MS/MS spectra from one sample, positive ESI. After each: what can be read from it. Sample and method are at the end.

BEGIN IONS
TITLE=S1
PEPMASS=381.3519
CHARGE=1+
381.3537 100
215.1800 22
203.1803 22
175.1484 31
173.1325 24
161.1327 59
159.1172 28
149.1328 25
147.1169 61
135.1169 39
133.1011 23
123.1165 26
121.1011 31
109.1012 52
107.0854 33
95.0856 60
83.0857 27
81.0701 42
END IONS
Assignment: Ion formula C28H45+; adduct and structure open. Likely class: Steroids and steroid derivatives. It comes off at 737 s.
Peak assignments: 81.0701: C6H9+ | 83.0857: C6H11+ | 95.0856: C7H11+ | 107.0854: C8H11+ | 109.1012: C8H13+ | 121.1011: C9H13+ | 123.1165: C9H15+ | 133.1011: C10H13+ | 135.1169: C10H15+ | 147.1169: C11H15+ | 149.1328: C11H17+ | 159.1172: C12H15+ | 161.1327: C12H17+ | 173.1325: C13H17+ | 175.1484: C13H19+ | 203.1803: C15H23+ | 215.1800: C16H23+ | 381.3537: C28H45+ (precursor)

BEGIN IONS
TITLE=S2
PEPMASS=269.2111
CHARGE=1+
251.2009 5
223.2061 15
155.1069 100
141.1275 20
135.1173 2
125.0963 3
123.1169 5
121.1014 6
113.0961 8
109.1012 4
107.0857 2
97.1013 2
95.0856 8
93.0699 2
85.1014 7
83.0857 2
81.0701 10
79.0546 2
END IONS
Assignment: Ion formula C16H29O3+; adduct and structure open. It comes off at 608 s.
Peak assignments: 81.0701: C6H9+ | 85.1014: C6H13+ | 95.0856: C7H11+ | 109.1012: C8H13+ | 113.0961: C7H13O+ | 121.1014: C9H13+ | 123.1169: C9H15+ | 141.1275: C9H17O+ | 155.1069: C9H15O2+ | 223.2061: C15H27O+ (loss of CH2O2) | 251.2009: C16H27O2+ (loss of H2O)

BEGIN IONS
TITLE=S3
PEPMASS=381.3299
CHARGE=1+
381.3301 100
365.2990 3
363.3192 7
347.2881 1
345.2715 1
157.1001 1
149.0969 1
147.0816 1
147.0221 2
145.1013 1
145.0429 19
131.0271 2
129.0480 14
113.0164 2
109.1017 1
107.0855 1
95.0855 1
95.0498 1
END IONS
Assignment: No confident match or formula. It comes off at 633 s.

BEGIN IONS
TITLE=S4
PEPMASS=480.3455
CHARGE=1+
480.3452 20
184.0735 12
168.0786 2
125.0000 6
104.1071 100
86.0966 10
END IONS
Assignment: Ion formula C24H51NO6P+; adduct and structure open. Likely class: Glycerophospholipids. It comes off at 607 s.
Peak assignments: 86.0966: C5H12N+ | 104.1071: C5H14NO+ | 125.0000: C2H6O4P+ | 184.0735: C5H15NO4P+ | 480.3452: C24H51NO6P+ (precursor)

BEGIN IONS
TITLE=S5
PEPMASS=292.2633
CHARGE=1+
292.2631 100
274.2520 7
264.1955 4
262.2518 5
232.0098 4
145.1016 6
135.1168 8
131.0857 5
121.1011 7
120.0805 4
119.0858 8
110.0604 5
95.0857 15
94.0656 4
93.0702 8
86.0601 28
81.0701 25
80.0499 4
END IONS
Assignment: Ion formula C19H34NO+; adduct and structure open. It comes off at 581 s.
Peak assignments: 80.0499: C5H6N+ | 81.0701: C6H9+ | 86.0601: C4H8NO+ | 93.0702: C7H9+ | 94.0656: C6H8N+ | 95.0857: C7H11+ | 110.0604: C6H8NO+ | 119.0858: C9H11+ | 120.0805: C8H10N+ | 121.1011: C9H13+ | 131.0857: C10H11+ | 135.1168: C10H15+ | 145.1016: C11H13+ | 292.2631: C19H34NO+ (precursor)

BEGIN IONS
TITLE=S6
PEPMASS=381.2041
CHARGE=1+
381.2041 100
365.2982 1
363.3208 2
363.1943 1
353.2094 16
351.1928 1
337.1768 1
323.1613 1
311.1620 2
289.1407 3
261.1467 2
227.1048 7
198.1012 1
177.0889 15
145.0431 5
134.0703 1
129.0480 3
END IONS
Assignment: Likely formula C22H30O4 ([M+Na]+, ion C22H30NaO4+). It comes off at 583 s.
Peak assignments: 177.0889: C9H14NaO2+ | 227.1048: C13H16NaO2+ | 261.1467: C14H22NaO3+ | 289.1407: C15H22NaO4+ (loss of C7H8) | 311.1620: C18H24NaO3+ (loss of C4H6O) | 337.1768: C20H26NaO3+ (loss of C2H4O) | 351.1928: C21H28NaO3+ (loss of CH2O) | 353.2094: C21H30NaO3+ (loss of CO) | 363.1943: C22H28NaO3+ (loss of H2O) | 381.2041: C22H30NaO4+ (precursor)
Structure candidates for C22H30O4 [M+Na]+, most likely first: CC(C=CC=C(C)C(=O)CC12OC1(C)CC(O)CC2(C)C)=CC=CC=O (in silico): 17% | none of these: 83%

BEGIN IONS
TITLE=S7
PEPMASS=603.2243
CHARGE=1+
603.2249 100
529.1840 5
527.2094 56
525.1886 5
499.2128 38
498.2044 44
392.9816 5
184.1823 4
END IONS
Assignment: Unknown. It comes off at 630 s.

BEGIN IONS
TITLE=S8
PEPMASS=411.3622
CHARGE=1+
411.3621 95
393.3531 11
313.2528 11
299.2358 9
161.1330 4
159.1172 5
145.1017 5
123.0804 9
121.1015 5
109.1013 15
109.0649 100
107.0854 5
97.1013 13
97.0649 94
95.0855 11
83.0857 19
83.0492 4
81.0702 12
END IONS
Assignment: Likely formula C29H46O ([M+H]+, ion C29H47O+). Likely class: Steroids and steroid derivatives. It comes off at 740 s.
Peak assignments: 81.0702: C6H9+ | 83.0492: C5H7O+ | 83.0857: C6H11+ | 95.0855: C7H11+ | 97.0649: C6H9O+ | 97.1013: C7H13+ | 107.0854: C8H11+ | 109.0649: C7H9O+ | 109.1013: C8H13+ | 121.1015: C9H13+ | 123.0804: C8H11O+ | 145.1017: C11H13+ | 159.1172: C12H15+ | 161.1330: C12H17+ | 313.2528: C22H33O+ (loss of C7H14) | 393.3531: C29H45+ (loss of H2O) | 411.3621: C29H47O+ (precursor)
Structure candidates for C29H46O [M+H]+, most likely first: Stigmasta-4,22-dien-3-one, CCC(C=CC(C)C1CCC2C3CCC4=CC(=O)CCC4(C)C3CCC12C)C(C)C: 21% | C=C(CCC(C)C1CCC2C3CCC4=CC(=O)CCC4(C)C3CCC12C)C(C)CC: 3% | none of these: 76%

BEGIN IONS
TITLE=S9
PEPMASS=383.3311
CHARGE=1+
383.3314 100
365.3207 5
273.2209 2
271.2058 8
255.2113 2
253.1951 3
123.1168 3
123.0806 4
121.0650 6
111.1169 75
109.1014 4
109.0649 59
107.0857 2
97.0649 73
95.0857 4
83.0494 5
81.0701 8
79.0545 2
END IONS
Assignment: Likely formula C27H42O ([M+H]+, ion C27H43O+). Likely class: Steroids and steroid derivatives. It comes off at 681 s.
Peak assignments: 81.0701: C6H9+ | 83.0494: C5H7O+ | 95.0857: C7H11+ | 97.0649: C6H9O+ | 109.0649: C7H9O+ | 109.1014: C8H13+ | 111.1169: C8H15+ | 121.0650: C8H9O+ | 123.0806: C8H11O+ | 271.2058: C19H27O+ | 365.3207: C27H41+ (loss of H2O) | 383.3314: C27H43O+ (precursor)
Structure candidates for C27H42O [M+H]+, most likely first: CC(C)CC=CC(C)C1CCC2C3CCC4=CC(=O)CCC4(C)C3CCC12C: 30% | CCC(C)C=CC(C)C1CCC2C3CCC4=CC(=O)CCC4(C)C3CCC12C: 21% | none of these: 49%

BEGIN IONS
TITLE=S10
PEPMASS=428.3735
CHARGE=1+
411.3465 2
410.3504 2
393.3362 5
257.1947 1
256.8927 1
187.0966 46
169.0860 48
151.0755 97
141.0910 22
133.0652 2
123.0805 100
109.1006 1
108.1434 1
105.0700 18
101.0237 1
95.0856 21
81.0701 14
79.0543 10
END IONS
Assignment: Ion formula C25H50NO4+; adduct and structure open. It comes off at 731 s.
Peak assignments: 79.0543: C6H7+ | 81.0701: C6H9+ | 95.0856: C7H11+ | 105.0700: C8H9+ | 123.0805: C8H11O+ | 141.0910: C8H13O2+ | 151.0755: C9H11O2+ | 169.0860: C9H13O3+ | 187.0966: C9H15O4+ | 393.3362: C25H45O3+ (loss of H2O + NH3)

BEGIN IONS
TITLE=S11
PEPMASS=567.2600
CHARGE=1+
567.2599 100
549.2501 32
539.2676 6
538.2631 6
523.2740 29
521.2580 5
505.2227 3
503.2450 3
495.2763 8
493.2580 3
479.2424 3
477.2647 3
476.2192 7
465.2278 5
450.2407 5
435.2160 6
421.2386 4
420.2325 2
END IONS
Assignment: Likely formula C33H34N4O5 ([M+H]+, ion C33H35N4O5+). Likely class: Tetrapyrroles and derivatives. It comes off at 667 s.
Peak assignments: 420.2325: C30H30NO+ | 435.2160: C27H31O5+ | 465.2278: C29H29N4O2+ | 476.2192: C27H30N3O5+ (loss of C6H5N) | 477.2647: C31H33N4O+ (loss of C2H2O4) | 495.2763: C31H35N4O2+ (loss of C2O3) | 503.2450: C32H31N4O2+ (loss of CH2O2 + H2O) | 505.2227: C31H29N4O3+ (loss of C2H6O2) | 539.2676: C32H35N4O4+ (loss of CO) | 549.2501: C33H33N4O4+ (loss of H2O) | 567.2599: C33H35N4O5+ (precursor)
Structure candidates for C33H34N4O5 [M+H]+, most likely first: C=Cc1c2[nH]c(c1C)C=C1NC(=C3c4[nH]c(c(C)c4C(=O)C3C(=O)O)C=c3[nH]c(c(C)c3C)=C2)C(CCC(=O)O)C1C: 8% | C=CC1=c2cc(C)c([nH]2)=Cc2[nH]c(c(CCC(=O)O)c2C)C=c2[nH]c(c(C)c2CCC(=O)O)=C(C=O)c2cc(C)c1[nH]2: 4% | none of these: 88%

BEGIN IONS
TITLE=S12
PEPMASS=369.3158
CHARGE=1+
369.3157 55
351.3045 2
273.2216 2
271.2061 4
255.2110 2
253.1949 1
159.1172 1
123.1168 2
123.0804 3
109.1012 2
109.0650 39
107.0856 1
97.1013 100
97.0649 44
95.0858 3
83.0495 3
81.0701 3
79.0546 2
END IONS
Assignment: Likely formula C26H40O ([M+H]+, ion C26H41O+). Likely class: Steroids and steroid derivatives. It comes off at 613 s.
Peak assignments: 97.0649: C6H9O+ | 97.1013: C7H13+ | 109.0650: C7H9O+ | 271.2061: C19H27O+ (loss of C7H14) | 369.3157: C26H41O+ (precursor)
Structure candidates for C26H40O [M+H]+, most likely first: 26,27-Dinorergosta-4,22-dien-3-one, CC(C)C=CC(C)C1CCC2C3CCC4=CC(=O)CCC4(C)C3CCC12C: 32% | C=CCCCC(C)C1CCC2C3CCC4=CC(=O)CCC4(C)C3CCC12C: 6% | none of these: 62%

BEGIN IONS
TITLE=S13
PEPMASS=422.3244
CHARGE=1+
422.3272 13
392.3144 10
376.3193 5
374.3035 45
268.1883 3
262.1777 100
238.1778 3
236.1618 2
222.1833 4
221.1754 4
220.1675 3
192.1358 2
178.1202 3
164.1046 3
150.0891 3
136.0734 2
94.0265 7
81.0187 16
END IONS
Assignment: Ion formula C23H45NNaO4+; adduct and structure open. Likely class: Fatty Acyls. Another ion of the same compound would help confirm this. It comes off at 653 s.
Peak assignments: 81.0187: CH5O4+ | 94.0265: C3H5NNaO+ | 262.1777: C14H25NNaO2+ | 374.3035: C22H41NNaO2+ (loss of CH4O2) | 376.3193: C22H43NNaO2+ (loss of CH2O2) | 392.3144: C22H43NNaO3+ (loss of CH2O) | 422.3272: C23H45NNaO4+ (precursor)

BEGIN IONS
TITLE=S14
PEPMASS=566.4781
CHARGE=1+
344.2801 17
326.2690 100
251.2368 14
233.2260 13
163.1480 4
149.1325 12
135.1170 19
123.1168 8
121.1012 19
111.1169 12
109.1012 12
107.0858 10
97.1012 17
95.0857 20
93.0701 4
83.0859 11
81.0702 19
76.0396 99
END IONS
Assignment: Ion formula C34H64NO5+; adduct and structure open. Likely class: Carboxylic acids and derivatives. It comes off at 739 s.
Peak assignments: 76.0396: C2H6NO2+ | 81.0702: C6H9+ | 83.0859: C6H11+ | 93.0701: C7H9+ | 95.0857: C7H11+ | 97.1012: C7H13+ | 107.0858: C8H11+ | 109.1012: C8H13+ | 111.1169: C8H15+ | 121.1012: C9H13+ | 123.1168: C9H15+ | 135.1170: C10H15+ | 149.1325: C11H17+ | 163.1480: C12H19+ | 233.2260: C17H29+ | 251.2368: C17H31O+ | 326.2690: C19H36NO3+ | 344.2801: C19H38NO4+

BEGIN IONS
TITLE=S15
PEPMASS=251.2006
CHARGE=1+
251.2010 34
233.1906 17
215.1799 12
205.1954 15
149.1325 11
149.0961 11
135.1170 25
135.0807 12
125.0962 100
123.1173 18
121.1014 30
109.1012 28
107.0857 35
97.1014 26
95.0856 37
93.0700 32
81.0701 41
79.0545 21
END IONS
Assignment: Ion formula C16H27O2+; adduct and structure open. It comes off at 610 s.
Peak assignments: 79.0545: C6H7+ | 81.0701: C6H9+ | 93.0700: C7H9+ | 95.0856: C7H11+ | 97.1014: C7H13+ | 107.0857: C8H11+ | 109.1012: C8H13+ | 121.1014: C9H13+ | 123.1173: C9H15+ | 125.0962: C8H13O+ | 135.0807: C9H11O+ | 135.1170: C10H15+ | 149.0961: C10H13O+ | 149.1325: C11H17+ | 205.1954: C15H25+ (loss of CH2O2) | 215.1799: C16H23+ (loss of 2 H2O) | 233.1906: C16H25O+ (loss of H2O) | 251.2010: C16H27O2+ (precursor)

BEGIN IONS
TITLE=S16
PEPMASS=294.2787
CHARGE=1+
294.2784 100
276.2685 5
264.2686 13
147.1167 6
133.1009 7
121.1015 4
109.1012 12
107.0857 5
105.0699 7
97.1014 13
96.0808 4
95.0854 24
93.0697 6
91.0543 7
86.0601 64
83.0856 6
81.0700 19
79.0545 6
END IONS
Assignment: Ion formula C19H36NO+; adduct and structure open. It comes off at 591 s.
Peak assignments: 79.0545: C6H7+ | 81.0700: C6H9+ | 83.0856: C6H11+ | 86.0601: C4H8NO+ | 91.0543: C7H7+ | 93.0697: C7H9+ | 95.0854: C7H11+ | 96.0808: C6H10N+ | 97.1014: C7H13+ | 105.0699: C8H9+ | 107.0857: C8H11+ | 109.1012: C8H13+ | 121.1015: C9H13+ | 133.1009: C10H13+ | 147.1167: C11H15+ | 264.2686: C18H34N+ (loss of CH2O) | 276.2685: C19H34N+ (loss of H2O) | 294.2784: C19H36NO+ (precursor)

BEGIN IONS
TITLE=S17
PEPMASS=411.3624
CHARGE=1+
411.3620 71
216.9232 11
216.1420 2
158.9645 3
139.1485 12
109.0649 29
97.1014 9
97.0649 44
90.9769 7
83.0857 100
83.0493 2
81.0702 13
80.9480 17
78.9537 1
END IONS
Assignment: Ion formula C29H47O+; adduct and structure open. Likely class: Steroids and steroid derivatives. It comes off at 783 s.
Peak assignments: 81.0702: C6H9+ | 83.0857: C6H11+ | 97.0649: C6H9O+ | 97.1014: C7H13+ | 109.0649: C7H9O+ | 139.1485: C10H19+ | 411.3620: C29H47O+ (precursor)

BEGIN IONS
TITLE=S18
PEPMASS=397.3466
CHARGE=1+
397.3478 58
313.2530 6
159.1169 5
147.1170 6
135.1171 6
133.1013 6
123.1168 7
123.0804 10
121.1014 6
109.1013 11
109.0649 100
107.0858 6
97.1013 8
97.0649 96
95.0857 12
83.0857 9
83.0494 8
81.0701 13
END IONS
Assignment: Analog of Brassicasterol (CC(C)C(C)C=CC(C)C1CCC2C3CC=C4CC(O)CCC4(C)C3CCC12C); mass difference -2.0157, -H2. 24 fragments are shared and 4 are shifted. Likely C28H44O, observed as [M+H]+. Likely change: two fewer hydrogens (one more ring or double bond). The scaffold is a hypothesis. It comes off at 683 s.
Peak assignments: 81.0701: C6H9+ | 83.0494: C5H7O+ | 83.0857: C6H11+ | 95.0857: C7H11+ | 97.0649: C6H9O+ | 97.1013: C7H13+ | 107.0858: C8H11+ | 109.0649: C7H9O+ | 121.1014: C9H13+ | 123.0804: C8H11O+ | 123.1168: C9H15+ | 133.1013: C10H13+ | 135.1171: C10H15+ | 147.1170: C11H15+ | 159.1169: C12H15+ | 397.3478: C28H45O+ (precursor)

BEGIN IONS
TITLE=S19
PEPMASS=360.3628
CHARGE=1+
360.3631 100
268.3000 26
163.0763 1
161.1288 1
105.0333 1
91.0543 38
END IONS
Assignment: [M]+ of C25H46N: Cetalkonium, CCCCCCCCCCCCCCCC[N+](C)(C)Cc1ccccc1, or an isomer much like it. Likely class: Benzene and substituted derivatives. It comes off at 632 s.
Peak assignments: 91.0543: C7H7+ | 268.3000: C18H38N+ (loss of C7H8) | 360.3631: C25H46N+ (precursor)
Structure candidates for C25H46N [M]+, most likely first: Cetalkonium, CCCCCCCCCCCCCCCC[N+](C)(C)Cc1ccccc1: 95% | none of these: 5%

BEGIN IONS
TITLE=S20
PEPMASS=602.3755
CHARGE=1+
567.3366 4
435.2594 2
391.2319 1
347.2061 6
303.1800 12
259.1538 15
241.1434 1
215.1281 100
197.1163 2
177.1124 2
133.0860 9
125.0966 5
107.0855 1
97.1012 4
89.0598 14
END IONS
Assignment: Likely formula C27H52O13 ([M+NH4]+, ion C27H56NO13+). It comes off at 402 s.
Peak assignments: 89.0598: C4H9O2+ | 125.0966: C8H13O+ | 133.0860: C6H13O3+ | 215.1281: C11H19O4+ | 259.1538: C13H23O5+ | 303.1800: C15H27O6+ | 567.3366: C27H51O12+ (loss of H2O + NH3)
Structure candidates for C27H52O13 [M+NH4]+, most likely first: O=C(O)CCCCCCCC(=O)OCCOCCOCCOCCOCCOCCOCCOCCOCCO (in silico): 15% | O=C(CCCCCCCC(=O)OCCOCCOCCOCCOCCO)OCCOCCOCCOCCO (in silico): 7% | none of these: 78%

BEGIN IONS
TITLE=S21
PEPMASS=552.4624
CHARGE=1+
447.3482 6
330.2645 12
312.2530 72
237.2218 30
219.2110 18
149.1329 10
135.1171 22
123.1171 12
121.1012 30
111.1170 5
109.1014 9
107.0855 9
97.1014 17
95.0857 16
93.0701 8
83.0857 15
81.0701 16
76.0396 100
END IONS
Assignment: Ion formula C33H62NO5+; adduct and structure open. Likely class: Carboxylic acids and derivatives. It comes off at 707 s.
Peak assignments: 76.0396: C2H6NO2+ | 81.0701: C6H9+ | 83.0857: C6H11+ | 93.0701: C7H9+ | 95.0857: C7H11+ | 97.1014: C7H13+ | 107.0855: C8H11+ | 109.1014: C8H13+ | 111.1170: C8H15+ | 121.1012: C9H13+ | 123.1171: C9H15+ | 135.1171: C10H15+ | 149.1329: C11H17+ | 219.2110: C16H27+ | 237.2218: C16H29O+ | 312.2530: C18H34NO3+ | 330.2645: C18H36NO4+

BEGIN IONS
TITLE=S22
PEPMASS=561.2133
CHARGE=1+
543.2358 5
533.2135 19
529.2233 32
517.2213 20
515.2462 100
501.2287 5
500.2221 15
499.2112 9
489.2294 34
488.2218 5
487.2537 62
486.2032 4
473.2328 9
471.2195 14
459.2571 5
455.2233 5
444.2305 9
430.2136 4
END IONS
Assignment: No annotation. It comes off at 685 s.

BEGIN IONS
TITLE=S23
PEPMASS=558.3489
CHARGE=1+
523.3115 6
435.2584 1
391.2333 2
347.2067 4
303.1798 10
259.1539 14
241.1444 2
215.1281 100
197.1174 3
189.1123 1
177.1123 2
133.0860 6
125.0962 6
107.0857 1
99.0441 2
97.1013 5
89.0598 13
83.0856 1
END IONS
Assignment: Likely formula C25H48O12 ([M+NH4]+, ion C25H52NO12+). It comes off at 397 s.
Peak assignments: 89.0598: C4H9O2+ | 97.1013: C7H13+ | 125.0962: C8H13O+ | 133.0860: C6H13O3+ | 215.1281: C11H19O4+ | 259.1539: C13H23O5+ | 303.1798: C15H27O6+ | 523.3115: C25H47O11+ (loss of H2O + NH3)
Structure candidates for C25H48O12 [M+NH4]+, most likely first: O=C(O)CCCCCCCC(=O)OCCOCCOCCOCCOCCOCCOCCOCCO (in silico): 13% | O=C(CCCCCCCC(=O)OCCOCCOCCOCCO)OCCOCCOCCOCCO (in silico): 9% | none of these: 78%

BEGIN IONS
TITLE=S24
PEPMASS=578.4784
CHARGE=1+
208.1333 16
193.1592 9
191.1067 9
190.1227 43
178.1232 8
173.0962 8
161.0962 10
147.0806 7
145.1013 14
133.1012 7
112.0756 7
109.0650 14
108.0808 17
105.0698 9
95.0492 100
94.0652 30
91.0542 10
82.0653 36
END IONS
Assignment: The ion is best explained as C35H64NO5+. It comes off at 762 s.
Peak assignments: 82.0653: C5H8N+ | 91.0542: C7H7+ | 94.0652: C6H8N+ | 95.0492: C6H7O+ | 105.0698: C8H9+ | 108.0808: C7H10N+ | 109.0650: C7H9O+ | 112.0756: C6H10NO+ | 133.1012: C10H13+ | 145.1013: C11H13+ | 147.0806: C10H11O+ | 161.0962: C11H13O+ | 173.0962: C12H13O+ | 178.1232: C11H16NO+ | 190.1227: C12H16NO+ | 191.1067: C12H15O2+ | 193.1592: C13H21O+ | 208.1333: C12H18NO2+

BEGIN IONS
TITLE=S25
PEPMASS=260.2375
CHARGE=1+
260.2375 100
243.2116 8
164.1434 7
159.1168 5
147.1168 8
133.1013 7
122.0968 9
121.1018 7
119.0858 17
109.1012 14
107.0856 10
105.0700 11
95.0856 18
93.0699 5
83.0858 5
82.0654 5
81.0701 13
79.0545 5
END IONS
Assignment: Likely formula C18H29N ([M+H]+, ion C18H30N+). It comes off at 559 s.
Peak assignments: 79.0545: C6H7+ | 81.0701: C6H9+ | 82.0654: C5H8N+ | 83.0858: C6H11+ | 93.0699: C7H9+ | 95.0856: C7H11+ | 105.0700: C8H9+ | 107.0856: C8H11+ | 109.1012: C8H13+ | 119.0858: C9H11+ | 121.1018: C9H13+ | 122.0968: C8H12N+ | 133.1013: C10H13+ | 147.1168: C11H15+ | 159.1168: C12H15+ | 164.1434: C11H18N+ (loss of C7H12) | 243.2116: C18H27+ (loss of NH3) | 260.2375: C18H30N+ (precursor)

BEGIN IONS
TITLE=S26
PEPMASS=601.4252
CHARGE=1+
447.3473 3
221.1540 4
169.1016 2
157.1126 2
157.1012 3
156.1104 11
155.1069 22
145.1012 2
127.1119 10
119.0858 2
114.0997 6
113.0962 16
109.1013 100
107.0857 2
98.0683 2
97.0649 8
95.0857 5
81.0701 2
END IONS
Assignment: Ion formula C40H57O4+; adduct and structure open. Likely class: Prenol lipids. It comes off at 672 s.
Peak assignments: 95.0857: C7H11+ | 97.0649: C6H9O+ | 109.1013: C8H13+ | 113.0962: C7H13O+ | 127.1119: C8H15O+ | 155.1069: C9H15O2+ | 221.1540: C14H21O2+

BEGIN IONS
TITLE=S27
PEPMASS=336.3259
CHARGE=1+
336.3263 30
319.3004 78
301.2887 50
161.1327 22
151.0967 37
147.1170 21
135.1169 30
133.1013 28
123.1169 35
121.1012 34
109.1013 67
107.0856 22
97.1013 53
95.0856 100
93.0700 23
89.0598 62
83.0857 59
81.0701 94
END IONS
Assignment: Ion formula C22H42NO+; adduct and structure open. It comes off at 655 s.
Peak assignments: 81.0701: C6H9+ | 83.0857: C6H11+ | 93.0700: C7H9+ | 95.0856: C7H11+ | 97.1013: C7H13+ | 107.0856: C8H11+ | 109.1013: C8H13+ | 121.1012: C9H13+ | 123.1169: C9H15+ | 133.1013: C10H13+ | 135.1169: C10H15+ | 147.1170: C11H15+ | 161.1327: C12H17+ | 301.2887: C22H37+ (loss of H2O + NH3) | 319.3004: C22H39O+ (loss of NH3) | 336.3263: C22H42NO+ (precursor)

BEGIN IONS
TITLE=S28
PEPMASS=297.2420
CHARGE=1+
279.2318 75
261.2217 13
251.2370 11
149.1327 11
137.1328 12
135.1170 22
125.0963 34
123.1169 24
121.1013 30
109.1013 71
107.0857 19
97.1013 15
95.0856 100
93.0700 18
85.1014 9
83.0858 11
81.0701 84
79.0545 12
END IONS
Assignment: Ion formula C18H33O3+; adduct and structure open. It comes off at 633 s.
Peak assignments: 79.0545: C6H7+ | 81.0701: C6H9+ | 83.0858: C6H11+ | 85.1014: C6H13+ | 93.0700: C7H9+ | 95.0856: C7H11+ | 97.1013: C7H13+ | 107.0857: C8H11+ | 109.1013: C8H13+ | 121.1013: C9H13+ | 123.1169: C9H15+ | 125.0963: C8H13O+ | 135.1170: C10H15+ | 137.1328: C10H17+ | 149.1327: C11H17+ | 251.2370: C17H31O+ (loss of CH2O2) | 261.2217: C18H29O+ (loss of 2 H2O) | 279.2318: C18H31O2+ (loss of H2O)

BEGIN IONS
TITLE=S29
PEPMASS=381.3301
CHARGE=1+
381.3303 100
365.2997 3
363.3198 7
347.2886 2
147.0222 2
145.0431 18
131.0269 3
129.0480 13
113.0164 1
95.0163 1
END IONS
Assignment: Not annotated. It comes off at 627 s.

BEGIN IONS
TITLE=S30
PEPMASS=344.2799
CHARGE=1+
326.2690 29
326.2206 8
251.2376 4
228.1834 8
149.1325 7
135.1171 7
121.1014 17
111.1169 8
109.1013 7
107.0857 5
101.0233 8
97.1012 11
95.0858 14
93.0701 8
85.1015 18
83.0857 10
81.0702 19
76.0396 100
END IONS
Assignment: Ion formula C19H38NO4+; adduct and structure open. Likely class: Carboxylic acids and derivatives. It comes off at 639 s.
Peak assignments: 76.0396: C2H6NO2+ | 81.0702: C6H9+ | 83.0857: C6H11+ | 85.1015: C6H13+ | 93.0701: C7H9+ | 95.0858: C7H11+ | 97.1012: C7H13+ | 101.0233: C4H5O3+ | 107.0857: C8H11+ | 109.1013: C8H13+ | 111.1169: C8H15+ | 121.1014: C9H13+ | 135.1171: C10H15+ | 149.1325: C11H17+ | 326.2690: C19H36NO3+ (loss of H2O)

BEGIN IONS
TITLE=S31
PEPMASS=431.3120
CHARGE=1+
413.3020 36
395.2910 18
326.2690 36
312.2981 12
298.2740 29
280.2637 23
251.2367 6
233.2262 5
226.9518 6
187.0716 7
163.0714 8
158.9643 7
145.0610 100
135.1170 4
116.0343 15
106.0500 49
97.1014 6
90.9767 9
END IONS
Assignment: Likely formula C22H42N2O6 ([M+H]+, ion C22H43N2O6+). Likely class: Carboxylic acids and derivatives. It comes off at 617 s.
Peak assignments: 97.1014: C7H13+ | 106.0500: C3H8NO3+ | 116.0343: C4H6NO3+ | 135.1170: C10H15+ | 145.0610: C5H9N2O3+ | 163.0714: C5H11N2O4+ | 187.0716: C7H11N2O4+ | 233.2262: C17H29+ | 251.2367: C17H31O+ | 280.2637: C18H34NO+ | 298.2740: C18H36NO2+ | 326.2690: C19H36NO3+ | 395.2910: C22H39N2O4+ (loss of 2 H2O) | 413.3020: C22H41N2O5+ (loss of H2O)
Structure candidates for C22H42N2O6 [M+H]+, most likely first: N-3-hydroxy-13-methyl-hexadecanoyl glycyl-serine, CC(C)CCCCCCCCCCCC(O)CC(=O)NCC(=O)NC(CO)C(=O)O: 30% | CCCCCCCCCCCCCCC(O)CC(=O)NCC(=O)NC(CO)C(=O)O (in silico): 3% | CCCC(C)CCCCCCCCCC(O)CC(=O)NCC(=O)NC(CO)C(=O)O: 3% | none of these: 64%

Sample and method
Source given for the study: environmental samples
MS platform: Q Exactive
Study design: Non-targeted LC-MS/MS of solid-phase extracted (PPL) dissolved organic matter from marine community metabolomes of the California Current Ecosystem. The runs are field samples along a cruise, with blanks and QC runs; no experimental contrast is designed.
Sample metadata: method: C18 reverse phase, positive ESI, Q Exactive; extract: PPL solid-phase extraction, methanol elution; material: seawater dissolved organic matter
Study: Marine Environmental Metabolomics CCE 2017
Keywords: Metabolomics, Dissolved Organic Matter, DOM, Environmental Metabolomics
